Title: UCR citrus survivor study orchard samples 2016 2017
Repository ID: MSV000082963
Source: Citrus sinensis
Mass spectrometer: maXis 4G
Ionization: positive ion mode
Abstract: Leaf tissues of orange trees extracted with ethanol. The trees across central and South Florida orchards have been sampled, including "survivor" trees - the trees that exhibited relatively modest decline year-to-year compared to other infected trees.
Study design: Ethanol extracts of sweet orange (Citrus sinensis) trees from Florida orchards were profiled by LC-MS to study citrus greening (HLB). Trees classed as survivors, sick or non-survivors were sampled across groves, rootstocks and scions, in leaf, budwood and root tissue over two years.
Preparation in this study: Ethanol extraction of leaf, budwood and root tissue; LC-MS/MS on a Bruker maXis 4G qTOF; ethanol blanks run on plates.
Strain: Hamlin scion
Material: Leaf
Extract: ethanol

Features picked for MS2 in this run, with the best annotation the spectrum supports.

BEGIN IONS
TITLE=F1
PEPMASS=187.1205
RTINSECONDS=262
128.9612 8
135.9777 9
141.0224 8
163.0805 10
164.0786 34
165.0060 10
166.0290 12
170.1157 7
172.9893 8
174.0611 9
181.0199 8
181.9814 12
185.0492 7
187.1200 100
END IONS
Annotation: Unassigned.

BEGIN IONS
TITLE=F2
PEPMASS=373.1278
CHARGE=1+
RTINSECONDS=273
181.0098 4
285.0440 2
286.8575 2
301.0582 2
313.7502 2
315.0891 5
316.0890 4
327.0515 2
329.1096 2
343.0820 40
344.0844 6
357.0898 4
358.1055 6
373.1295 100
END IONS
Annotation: Likely formula C20H20O7 ([M+H]+, ion C20H21O7+).
Peak assignments: 373.1295 precursor | 343.0820 C18H15O7+ (C2H6 lost)

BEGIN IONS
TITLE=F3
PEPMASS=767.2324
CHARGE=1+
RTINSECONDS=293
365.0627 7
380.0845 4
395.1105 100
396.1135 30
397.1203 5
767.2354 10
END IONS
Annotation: Composition C40H40NaO14+; not identified further.

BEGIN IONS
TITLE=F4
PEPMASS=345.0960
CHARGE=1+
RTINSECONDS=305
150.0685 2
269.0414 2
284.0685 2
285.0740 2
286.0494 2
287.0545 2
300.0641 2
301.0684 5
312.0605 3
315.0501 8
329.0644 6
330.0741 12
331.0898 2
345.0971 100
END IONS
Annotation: Likely formula C18H16O7 ([M+H]+, ion C18H17O7+).
Possible structures for C18H16O7 [M+H]+ (probability): Cirsilineol, COc1cc(-c2cc(=O)c3c(O)c(OC)c(OC)cc3o2)ccc1O, p=12% | none of these, p=88%
Peak assignments: 345.0971 precursor | 329.0644 C17H13O7+ (CH4 lost) | 315.0501 C16H11O7+ (C2H6 lost) | 301.0684 C16H13O6+ (C2H4O lost) | 287.0545 C15H11O6+ (C3H6O lost) | 285.0740 C16H13O5+ (C2H4O2 lost)

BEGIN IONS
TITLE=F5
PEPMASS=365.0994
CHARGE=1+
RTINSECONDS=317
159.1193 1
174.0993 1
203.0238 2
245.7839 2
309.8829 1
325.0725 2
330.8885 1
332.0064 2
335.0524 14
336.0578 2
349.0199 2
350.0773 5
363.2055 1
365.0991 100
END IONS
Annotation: Composition C19H18NaO6+; not identified further.
Peak assignments: 365.0991 precursor | 335.0524 C17H12NaO6+ (C2H6 lost)

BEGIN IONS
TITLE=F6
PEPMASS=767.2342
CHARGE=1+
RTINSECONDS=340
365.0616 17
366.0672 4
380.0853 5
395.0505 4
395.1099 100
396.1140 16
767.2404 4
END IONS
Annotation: Composition C40H40NaO14+; not identified further. Likely class: Flavonoids.

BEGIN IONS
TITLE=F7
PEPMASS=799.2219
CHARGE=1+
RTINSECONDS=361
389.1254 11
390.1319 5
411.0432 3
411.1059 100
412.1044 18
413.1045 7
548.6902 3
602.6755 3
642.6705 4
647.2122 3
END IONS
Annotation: Composition C40H40NaO16+; not identified further.

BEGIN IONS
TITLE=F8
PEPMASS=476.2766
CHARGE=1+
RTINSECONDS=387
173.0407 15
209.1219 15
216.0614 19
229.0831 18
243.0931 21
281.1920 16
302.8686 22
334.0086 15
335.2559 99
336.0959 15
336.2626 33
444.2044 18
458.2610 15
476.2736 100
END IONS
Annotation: [M+H]+ of LPE 18:3, C23H42NO7P (rule-based lipid annotation).
Peak assignments: 476.2736 precursor | 335.2559 C21H35O3+ | 281.1920 C20H25O+ | 229.0831 C7H18O6P+ | 216.0614 C5H15NO6P+

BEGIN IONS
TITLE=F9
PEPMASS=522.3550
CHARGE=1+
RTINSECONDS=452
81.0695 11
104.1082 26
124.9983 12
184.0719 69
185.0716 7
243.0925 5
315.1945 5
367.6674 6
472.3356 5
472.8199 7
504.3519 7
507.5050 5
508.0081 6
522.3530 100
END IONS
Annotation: LPC 18:1, C26H52NO7P, [M+H]+; lysophosphatidylcholine by its class-specific fragments.
Peak assignments: 522.3530 precursor | 472.3356 C22H51NO7P+ (C4H2 lost) | 315.1945 C13H32O6P+ | 184.0719 C5H15NO4P+ | 124.9983 C2H6O4P+ | 104.1082 C5H14NO+ | 81.0695 C6H9+

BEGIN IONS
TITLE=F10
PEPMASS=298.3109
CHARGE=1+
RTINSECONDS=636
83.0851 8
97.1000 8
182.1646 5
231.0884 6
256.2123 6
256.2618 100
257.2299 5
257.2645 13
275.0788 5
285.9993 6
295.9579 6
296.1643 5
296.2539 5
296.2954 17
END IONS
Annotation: Composition C19H40NO+; not identified further.
Possible structures for C19H39NO [M+H]+ (probability): Hexadecanoic acid propylamide, CCCCCCCCCCCCCCCC(=O)NCCC, p=11% | Palmitoylisopropylamide, CCCCCCCCCCCCCCCC(=O)NC(C)C, p=4% | none of these, p=85%
Peak assignments: 256.2618 C16H34NO+ (C3H6 lost) | 97.1000 C7H13+ | 83.0851 C6H11+
